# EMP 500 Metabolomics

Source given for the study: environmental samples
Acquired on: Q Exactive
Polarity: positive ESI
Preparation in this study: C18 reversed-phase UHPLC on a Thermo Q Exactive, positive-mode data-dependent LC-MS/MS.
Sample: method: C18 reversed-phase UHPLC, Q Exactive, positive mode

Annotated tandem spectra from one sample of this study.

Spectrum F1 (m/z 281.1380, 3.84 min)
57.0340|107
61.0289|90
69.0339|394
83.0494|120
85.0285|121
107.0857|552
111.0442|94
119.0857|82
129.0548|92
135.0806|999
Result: The ion is C15H21O5+. Confidence 1.00.
Structure candidates for C15H22O6 [M+H-H2O]+, most likely first: Cc1ccc(C2OC(CO)C(O)C(C(O)CO)O2)cc1C, p=27% | Cc1ccc(C2OCC(O)C(C(O)C(O)CO)O2)cc1C, p=9% | Cc1ccc(C2OCC(O)C(C(O)C(O)CO)O2)c(C)c1, p=7% | something else, p=57%

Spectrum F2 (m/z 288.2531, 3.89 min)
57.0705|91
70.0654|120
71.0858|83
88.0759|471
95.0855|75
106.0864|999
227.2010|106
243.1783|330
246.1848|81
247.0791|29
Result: [M+H]+ of C16H33NO3: Lauryl diethanolamide, CCCCCCCCCCCC(=O)N(CCO)CCO, or an isomer much like it. Confidence 0.94.
Structure candidates for C16H33NO3 [M+H]+, most likely first: Lauryl diethanolamide, CCCCCCCCCCCC(=O)N(CCO)CCO, p=15% | something else, p=85%

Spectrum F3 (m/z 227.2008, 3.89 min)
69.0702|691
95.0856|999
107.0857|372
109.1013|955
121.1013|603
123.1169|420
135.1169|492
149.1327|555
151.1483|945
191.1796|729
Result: Likely formula C14H26O2 ([M+H]+, ion C14H27O2+). Confidence 0.95.

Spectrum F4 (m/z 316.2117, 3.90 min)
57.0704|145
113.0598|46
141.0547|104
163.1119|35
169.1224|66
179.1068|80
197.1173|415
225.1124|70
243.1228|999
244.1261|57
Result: Likely formula C16H26O5 ([M+NH4]+, ion C16H30NO5+). Confidence 0.97.

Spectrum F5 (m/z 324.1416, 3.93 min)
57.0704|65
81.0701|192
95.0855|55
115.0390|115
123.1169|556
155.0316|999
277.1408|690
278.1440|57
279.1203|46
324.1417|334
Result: Likely formula C14H23NO6 ([M+Na]+, ion C14H23NNaO6+). Confidence 0.96.

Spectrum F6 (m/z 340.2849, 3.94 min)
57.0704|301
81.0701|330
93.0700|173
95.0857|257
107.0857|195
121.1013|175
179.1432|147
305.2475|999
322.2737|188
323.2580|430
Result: The ion is C20H38NO3+. Confidence 1.00.

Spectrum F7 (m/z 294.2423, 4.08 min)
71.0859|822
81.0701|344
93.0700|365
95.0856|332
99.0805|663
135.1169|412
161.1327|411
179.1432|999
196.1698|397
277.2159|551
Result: The ion is C18H32NO2+. Confidence 0.99.

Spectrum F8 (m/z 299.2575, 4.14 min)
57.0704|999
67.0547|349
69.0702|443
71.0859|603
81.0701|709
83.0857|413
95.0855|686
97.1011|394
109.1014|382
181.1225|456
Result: The ion is C18H35O3+. Confidence 1.00.

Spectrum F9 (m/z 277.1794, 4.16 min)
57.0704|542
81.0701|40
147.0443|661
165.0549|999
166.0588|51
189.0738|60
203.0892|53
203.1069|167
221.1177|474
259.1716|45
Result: The ion is C17H25O3+. Confidence 1.00.

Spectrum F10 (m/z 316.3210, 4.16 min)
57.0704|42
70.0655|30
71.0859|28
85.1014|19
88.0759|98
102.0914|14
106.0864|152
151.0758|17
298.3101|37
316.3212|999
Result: The ion is C19H42NO2+. Confidence 1.00.

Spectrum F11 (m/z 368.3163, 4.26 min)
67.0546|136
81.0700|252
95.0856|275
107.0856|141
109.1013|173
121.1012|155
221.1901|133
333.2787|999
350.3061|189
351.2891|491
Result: Likely formula C22H38O3 ([M+NH4]+, ion C22H42NO3+). Confidence 0.96.

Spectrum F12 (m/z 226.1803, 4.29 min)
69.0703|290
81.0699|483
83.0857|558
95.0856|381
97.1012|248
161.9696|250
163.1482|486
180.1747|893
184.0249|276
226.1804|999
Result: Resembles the [M+H-H2O]+ spectrum of FA 13:1;O2 (m/z 227.1642); the precursor differs by +HN -O. That gives C13H24NO2+. The scaffold is a hypothesis.

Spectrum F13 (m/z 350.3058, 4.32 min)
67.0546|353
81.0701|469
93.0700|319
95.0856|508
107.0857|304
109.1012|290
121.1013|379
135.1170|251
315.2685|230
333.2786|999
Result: The ion is C22H40NO2+. Confidence 1.00. May be an in-source fragment of F11.

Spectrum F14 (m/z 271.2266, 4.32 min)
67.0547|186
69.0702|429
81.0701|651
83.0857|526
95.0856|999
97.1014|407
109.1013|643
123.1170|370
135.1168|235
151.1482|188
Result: Likely formula C16H30O3 ([M+H]+, ion C16H31O3+). Confidence 0.82.

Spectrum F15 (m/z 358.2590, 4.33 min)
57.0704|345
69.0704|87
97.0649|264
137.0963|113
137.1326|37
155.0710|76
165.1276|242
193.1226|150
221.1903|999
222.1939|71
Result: Likely formula C19H32O5 ([M+NH4]+, ion C19H36NO5+). Confidence 0.95.
Structure candidates for C19H32O5 [M+NH4]+, most likely first: CCOC(=O)C(C)C(C)(C)C(C)(C)C1C(=O)OC(=O)C1C(C)(C)C, p=7% | COC(=O)C(C(=O)OC)C(C(C)C(=O)C=CC(C)(C)C)C(C)(C)C, p=4% | something else, p=89%

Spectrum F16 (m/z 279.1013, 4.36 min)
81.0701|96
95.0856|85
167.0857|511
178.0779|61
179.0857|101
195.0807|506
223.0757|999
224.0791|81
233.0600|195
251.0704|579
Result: Likely formula C18H14O3 ([M+H]+, ion C18H15O3+). Confidence 0.95.
Structure candidates for C18H14O3 [M+H]+, most likely first: 2-ethoxy-3-phenylnaphthalene-1,4-dione, CCOC1=C(c2ccccc2)C(=O)c2ccccc2C1=O, p=34% | 2-ethoxy-6-phenylnaphthalene-1,4-dione, CCOC1=CC(=O)c2cc(-c3ccccc3)ccc2C1=O, p=12% | 2-(4-ethoxyphenyl)naphthalene-1,4-dione, CCOc1ccc(C2=CC(=O)c3ccccc3C2=O)cc1, p=5% | 2-ethoxy-5-phenylnaphthalene-1,4-dione, CCOC1=CC(=O)c2c(cccc2-c2ccccc2)C1=O, p=3% | something else, p=46%

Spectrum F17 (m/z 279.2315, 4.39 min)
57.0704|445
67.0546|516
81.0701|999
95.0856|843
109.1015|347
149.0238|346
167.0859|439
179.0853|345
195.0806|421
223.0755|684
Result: The ion is C18H31O2+. Confidence 1.00.

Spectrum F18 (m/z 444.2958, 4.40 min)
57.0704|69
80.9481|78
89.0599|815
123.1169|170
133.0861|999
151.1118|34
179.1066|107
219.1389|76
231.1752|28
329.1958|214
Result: The ion is C23H42NO7+. Confidence 0.96.

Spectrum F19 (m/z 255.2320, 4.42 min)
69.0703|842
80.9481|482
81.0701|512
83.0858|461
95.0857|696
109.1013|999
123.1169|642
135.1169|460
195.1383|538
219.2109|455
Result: The ion is C16H31O2+. Confidence 1.00.

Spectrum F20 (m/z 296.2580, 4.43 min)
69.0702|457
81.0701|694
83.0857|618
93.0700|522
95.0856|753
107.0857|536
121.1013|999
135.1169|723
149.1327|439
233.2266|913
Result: The ion is C18H34NO2+. Confidence 0.98.

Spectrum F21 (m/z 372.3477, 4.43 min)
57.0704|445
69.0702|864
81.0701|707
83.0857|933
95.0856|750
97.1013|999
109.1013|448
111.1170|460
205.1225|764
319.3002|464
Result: The ion is C22H46NO3+. Confidence 0.99.

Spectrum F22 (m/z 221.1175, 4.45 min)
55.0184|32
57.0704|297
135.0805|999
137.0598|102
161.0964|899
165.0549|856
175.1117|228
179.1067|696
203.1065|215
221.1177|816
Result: The ion is C13H17O3+. Confidence 1.00.

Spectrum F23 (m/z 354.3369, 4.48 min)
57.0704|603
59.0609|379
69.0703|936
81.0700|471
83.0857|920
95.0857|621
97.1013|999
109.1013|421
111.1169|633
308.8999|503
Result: The ion is C22H44NO2+. Confidence 1.00.

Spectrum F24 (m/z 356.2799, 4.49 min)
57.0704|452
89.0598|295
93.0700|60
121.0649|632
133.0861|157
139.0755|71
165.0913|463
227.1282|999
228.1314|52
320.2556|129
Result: The ion is C20H38NO4+. Confidence 1.00.

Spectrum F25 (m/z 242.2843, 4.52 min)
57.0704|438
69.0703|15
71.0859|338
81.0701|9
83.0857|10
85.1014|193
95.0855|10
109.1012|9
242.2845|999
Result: The ion is C16H36N+. Confidence 1.00.

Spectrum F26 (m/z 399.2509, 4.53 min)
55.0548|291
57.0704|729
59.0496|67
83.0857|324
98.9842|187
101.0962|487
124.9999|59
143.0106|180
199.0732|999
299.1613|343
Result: Tri(butoxyethyl)phosphate, CCCCOCCOP(=O)(OCCOCCCC)OCCOCCCC; C18H39O7P, [M+H]+. No standard was run. Class: Organic phosphoric acids and derivatives. Confidence 0.97.
Structure candidates for C18H39O7P [M+H]+, most likely first: Tri(butoxyethyl)phosphate, CCCCOCCOP(=O)(OCCOCCCC)OCCOCCCC, p=97% | something else, p=3%

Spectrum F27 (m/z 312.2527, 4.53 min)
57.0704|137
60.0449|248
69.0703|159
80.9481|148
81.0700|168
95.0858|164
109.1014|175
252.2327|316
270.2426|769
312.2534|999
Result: The ion is C18H34NO3+. Confidence 0.99.

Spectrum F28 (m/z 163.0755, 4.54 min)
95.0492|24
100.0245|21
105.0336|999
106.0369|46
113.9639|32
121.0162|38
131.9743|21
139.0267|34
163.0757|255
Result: The ion is C10H11O2+. Confidence 1.00.
Structure candidates for C10H10O2 [M+H]+, most likely first: Benzoylacetone, CC(=O)CC(=O)c1ccccc1, p=38% | Allyl benzoate, C=CCOC(=O)c1ccccc1, p=10% | something else, p=52%

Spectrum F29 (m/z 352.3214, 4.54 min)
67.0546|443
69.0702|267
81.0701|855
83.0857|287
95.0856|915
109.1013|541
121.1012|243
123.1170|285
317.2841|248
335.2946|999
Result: The ion is C22H42NO2+. Confidence 1.00.

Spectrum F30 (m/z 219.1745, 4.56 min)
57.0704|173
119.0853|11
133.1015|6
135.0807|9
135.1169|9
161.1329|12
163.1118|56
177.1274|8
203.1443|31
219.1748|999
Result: The ion is C15H23O+. Confidence 1.00.
